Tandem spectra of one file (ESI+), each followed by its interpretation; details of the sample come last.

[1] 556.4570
81.070 5 C6H9+
95.086 10 C7H11+
109.101 8 C8H13+
121.101 6 C9H13+
123.117 4
135.116 6 C10H15+
215.179 5 C16H23+
217.195 4 C16H25+
233.190 10 C16H25O+
235.205 6 C16H27O+
251.200 31 C16H27O2+
253.216 4
269.211 11 C16H29O3+
467.387 2
485.398 7 C32H53O3+ loss of H9NO3
503.408 17 C32H55O4+ loss of 2 H2O + NH3
521.419 100 C32H57O5+ loss of H2O + NH3
539.435 7
What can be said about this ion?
Likely formula C32H58O6 ([M+NH4]+, ion C32H62NO6+). It comes off at 19.5 min.

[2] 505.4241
57.070 8 C4H9+
67.055 21 C5H7+
69.070 19 C5H9+
81.070 42 C6H9+
83.086 19 C6H11+
93.070 10 C7H9+
95.086 48 C7H11+
97.101 24 C7H13+
107.086 15 C8H11+
109.101 32 C8H13+
111.117 12 C8H15+
119.085 8 C9H11+
121.101 44 C9H13+
123.117 16 C9H15+
133.101 12 C10H13+
135.117 46 C10H15+
137.132 9 C10H17+
147.116 13 C11H15+
149.132 8 C11H17+
161.132 12 C12H17+
175.148 9 C13H19+
217.195 42 C16H25+
235.205 67 C16H27O+
253.216 47 C16H29O2+
271.227 8 C16H31O3+
469.403 26 C32H53O2+ loss of 2 H2O
487.414 100 C32H55O3+ loss of H2O
505.424 98 C32H57O4+ (precursor)
Identity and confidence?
Precursor ion composition C32H57O4+; no structure assigned. It comes off at 19.4 min.

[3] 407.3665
69.070 12 C5H9+
81.070 22 C6H9+
83.086 7 C6H11+
95.086 23 C7H11+
107.086 10 C8H11+
109.101 28 C8H13+
119.086 5 C9H11+
121.101 13 C9H13+
123.117 18 C9H15+
133.101 5 C10H13+
135.117 15 C10H15+
137.132 9 C10H17+
147.116 8 C11H15+
149.132 9 C11H17+
159.117 6 C12H15+
161.132 7 C12H17+
163.148 7 C12H19+
175.148 7 C13H19+
177.163 10 C13H21+
187.148 6 C14H19+
189.163 6 C14H21+
201.163 7 C15H21+
203.179 7 C15H23+
215.179 7 C16H23+
227.180 5 C17H23+
229.194 9 C17H25+
257.226 6 C19H29+
407.366 100 C30H47+ (precursor)
Identity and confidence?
The ion is C30H47+. It comes off at 20.5 min.

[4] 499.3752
81.070 1
89.060 1
95.086 1
107.085 1
109.101 1
121.101 1
123.117 1
147.116 1
149.133 1
193.120 1
218.876 1
263.161 33 C14H24NaO3+
345.239 8 C20H34NaO3+
424.729 1
481.249 1
481.363 19 C30H50NaO3+ loss of H2O
482.376 1
499.374 100 C30H52NaO4+ (precursor)
Annotation?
Ion formula probably C30H52NaO4+. It comes off at 19.5 min.

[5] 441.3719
69.070 17 C5H9+
81.070 31 C6H9+
83.050 9 C5H7O+
93.070 15 C7H9+
95.086 32 C7H11+
105.070 9 C8H9+
107.086 24 C8H11+
109.101 45 C8H13+
119.085 16 C9H11+
121.101 27 C9H13+
123.117 17 C9H15+
125.096 9 C8H13O+
127.112 18 C8H15O+
133.101 14 C10H13+
135.116 26 C10H15+
137.132 11 C10H17+
147.117 19 C11H15+
149.132 33 C11H17+
159.116 8 C12H15+
161.132 12 C12H17+
163.148 8 C12H19+
175.148 11 C13H19+
177.162 11
189.163 8 C14H21+
201.162 13
203.179 25 C15H23+
423.361 36 C30H47O+ loss of H2O
441.372 100 C30H49O2+ (precursor)
What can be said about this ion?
The ion is C30H49O2+. Class: Prenol lipids. It comes off at 18.8 min.

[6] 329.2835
69.070 4 C5H9+
81.070 8 C6H9+
83.086 4 C6H11+
93.070 4 C7H9+
95.086 15 C7H11+
107.085 6 C8H11+
109.064 4 C7H9O+
109.101 16 C8H13+
111.117 4 C8H15+
119.085 10 C9H11+
121.101 8 C9H13+
123.117 11 C9H15+
133.101 5 C10H13+
135.116 5 C10H15+
137.132 4 C10H17+
147.116 5 C11H15+
149.132 8 C11H17+
161.133 7 C12H17+
163.147 6 C12H19+
175.148 5 C13H19+
177.163 5 C13H21+
187.147 5 C14H19+
201.163 4 C15H21+
264.873 7
271.241 9 C20H31+ loss of C3H6O
282.883 4
311.273 17 C23H35+ loss of H2O
329.283 100 C23H37O+ (precursor)
Annotation?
The ion is C23H37O+. It comes off at 20.6 min.

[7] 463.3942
67.879 11
81.070 14 C6H9+
95.086 16 C7H11+
107.086 6 C8H11+
109.101 12 C8H13+
119.085 13 C9H11+
121.101 12 C9H13+
123.116 10 C9H15+
133.101 6 C10H13+
135.117 10 C10H15+
145.101 7 C11H13+
147.117 6 C11H15+
149.132 10 C11H17+
159.117 9 C12H15+
161.132 9 C12H17+
163.148 8 C12H19+
173.133 7 C13H17+
175.148 8 C13H19+
177.164 6 C13H21+
187.149 7 C14H19+
189.164 7 C14H21+
201.164 7 C15H21+
203.179 10 C15H23+
229.195 5 C17H25+
271.243 6
405.353 7
445.374 11
463.394 100 C33H51O+ (precursor)
Best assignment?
Level 4: C33H50O | [M+H]+. It comes off at 21.5 min.

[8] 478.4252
69.070 47 C5H9+
81.070 33 C6H9+
93.070 15 C7H9+
95.086 52 C7H11+
107.086 28 C8H11+
109.101 100 C8H13+
119.085 17 C9H11+
121.101 26 C9H13+
123.117 20 C9H15+
133.101 11 C10H13+
135.116 31 C10H15+
137.132 11 C10H17+
147.116 22 C11H15+
149.132 29 C11H17+
161.132 20 C12H17+
163.148 11 C12H19+
175.147 11 C13H19+
177.163 11 C13H21+
189.164 9 C14H21+
191.179 18 C14H23+
201.163 12 C15H21+
203.179 79 C15H23+
215.178 9
217.194 25 C16H25+
311.293 10
407.367 35 C30H47+ loss of H9NO3
425.377 61 C30H49O+ loss of 2 H2O + NH3
443.389 34 C30H51O2+ loss of H2O + NH3
Annotation?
Likely formula C30H52O3 ([M+NH4]+, ion C30H56NO3+). It comes off at 21.6 min.
Possible structures for C30H52O3 [M+NH4]+ (probability): Protopanaxadiol, CC(C)=CCCC(C)(O)C1CCC2(C)C1C(O)CC1C3(C)CCC(O)C(C)(C)C3CCC12C (0.16); Cycloartane-3,24,25-triol, CC(CCC(O)C(C)(C)O)C1CCC2(C)C3CCC4C(C)(C)C(O)CCC45CC35CCC12C (0.06); CC(=CCCC=C(C)CCC1C2(C)CCC(O2)C1(C)C)CCC=C(C)CCC(O)C(C)(C)O (0.04); Panaxadiol, CC1(C)CCCC(C)(C2CCC3(C)C2C(O)CC2C4(C)CCC(O)C(C)(C)C4CCC23C)O1 (0.04); not listed (0.70)

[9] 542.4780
57.070 9 C4H9+
67.055 3
71.086 8 C5H11+
81.070 7 C6H9+
83.086 3
85.101 8 C6H13+
89.060 6
95.086 14 C7H11+
96.996 5
97.101 3
99.116 2
109.101 11 C8H13+
123.116 5 C9H15+
133.085 3
137.132 5 C10H17+
170.051 3
215.178 3
233.190 6 C16H25O+
233.895 3
235.207 3
239.238 14 C16H31O+
251.200 29 C16H27O2+
269.210 100 C16H29O3+
269.240 5
483.951 3
489.430 4
507.441 22 C32H59O4+ loss of H2O + NH3
525.456 5
What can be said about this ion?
Likely formula C32H60O5 ([M+NH4]+, ion C32H64NO5+). It comes off at 21.7 min.

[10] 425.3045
69.070 27 C5H9+
81.070 14 C6H9+
83.086 15 C6H11+
93.070 7 C7H9+
95.086 20 C7H11+
107.085 14 C8H11+
109.101 18 C8H13+
119.085 9 C9H11+
121.101 20 C9H13+
123.116 9 C9H15+
135.117 13 C10H15+
137.133 8 C10H17+
149.132 9 C11H17+
161.132 100 C12H17+
163.148 10 C12H19+
165.091 6 C10H13O2+
173.096 10 C12H13O+
177.163 19 C13H21+
179.143 97 C12H19O+
199.111 16 C14H15O+
227.142 23 C16H19O+
229.158 17 C16H21O+
265.158 6 C19H21O+
281.152 6
337.216 10 C23H29O2+ loss of C5H12O
389.285 9
407.293 70
425.303 22 C28H41O3+ (precursor)
What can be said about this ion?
The ion is C28H41O3+. It comes off at 18.8 min.

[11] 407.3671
69.070 24 C5H9+
81.070 29 C6H9+
83.086 10 C6H11+
95.086 19 C7H11+
107.086 10 C8H11+
109.101 25 C8H13+
121.101 13 C9H13+
123.117 18 C9H15+
133.101 6 C10H13+
135.117 16 C10H15+
137.132 10 C10H17+
141.055 7
147.116 11 C11H15+
149.132 14 C11H17+
159.116 9 C12H15+
161.132 12 C12H17+
163.148 7 C12H19+
173.133 8 C13H17+
175.148 10 C13H19+
177.164 8 C13H21+
187.148 10 C14H19+
189.163 8 C14H21+
201.164 6 C15H21+
203.180 7 C15H23+
215.180 7 C16H23+
229.194 8 C17H25+
269.226 8 C20H29+
407.369 100 C30H47+ (precursor)
What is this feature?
The ion is C30H47+. It comes off at 20.1 min.

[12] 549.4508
67.055 13 C5H7+
69.070 6 C5H9+
81.070 26 C6H9+
83.086 8 C6H11+
93.070 9 C7H9+
95.086 31 C7H11+
97.101 7 C7H13+
107.086 9 C8H11+
109.101 26 C8H13+
121.101 11 C9H13+
123.117 15 C9H15+
135.117 13 C10H15+
137.132 10 C10H17+
149.132 12 C11H17+
159.117 6 C12H15+
163.148 10 C12H19+
173.132 9 C13H17+
233.189 10 C16H25O+
245.227 7 C18H29+
251.200 38 C16H27O2+
253.216 8 C16H29O2+
261.220 32 C18H29O+
263.236 33 C18H31O+
269.210 45 C16H29O3+
279.231 6 C18H31O2+
495.417 14
513.429 74 C34H57O3+ loss of 2 H2O
531.440 100 C34H59O4+ loss of H2O
Identity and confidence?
Ion formula probably C34H61O5+. It comes off at 18.8 min.

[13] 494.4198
67.055 9 C5H7+
69.071 16 C5H9+
81.070 37 C6H9+
83.086 7 C6H11+
93.070 9 C7H9+
95.086 24 C7H11+
97.065 7 C6H9O+
107.085 16 C8H11+
109.101 100 C8H13+
119.086 7 C9H11+
121.101 17 C9H13+
123.117 15 C9H15+
125.096 7 C8H13O+
135.117 17 C10H15+
137.132 11 C10H17+
145.101 7 C11H13+
147.117 15 C11H15+
149.132 17 C11H17+
159.117 7 C12H15+
161.133 9 C12H17+
175.148 8 C13H19+
177.164 7 C13H21+
187.148 8 C14H19+
201.163 13 C15H21+
203.179 10 C15H23+
215.179 8 C16H23+
423.362 21 C30H47O+ loss of H9NO3
441.373 25 C30H49O2+ loss of 2 H2O + NH3
What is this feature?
The ion is C30H56NO4+. Class: Prenol lipids. It comes off at 18.7 min.

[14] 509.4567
55.055 3
57.070 31 C4H9+
67.055 11 C5H7+
69.070 14 C5H9+
71.086 33 C5H11+
81.070 23 C6H9+
83.086 26 C6H11+
85.101 20 C6H13+
95.086 40 C7H11+
97.101 21 C7H13+
109.101 24 C8H13+
111.117 11 C8H15+
121.101 9 C9H13+
123.117 15 C9H15+
125.132 6 C9H17+
133.101 4 C10H13+
135.117 10 C10H15+
137.132 9 C10H17+
147.116 4
149.132 4
151.148 6 C11H19+
161.132 5 C12H17+
217.194 16 C16H25+
221.226 6 C16H29+
235.205 31 C16H27O+
239.236 100 C16H31O+
253.215 29 C16H29O2+
491.444 46 C32H59O3+ loss of H2O
What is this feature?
The ion is C32H61O4+. It comes off at 21.4 min.

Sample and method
Organism or sample type: Solanum caavurana
Instrument: Q Exactive Plus
Preparation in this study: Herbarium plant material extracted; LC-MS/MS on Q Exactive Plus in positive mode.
Study design: Herbarium leaf specimens from 15 Solanum species were profiled by untargeted LC-MS/MS. The design is a survey of species chemistry, with no treatment groups.
This injection: method: positive mode, Q Exactive Plus; material: herbarium plant specimen
Title: RFA Herbarium Solanum samples 2018
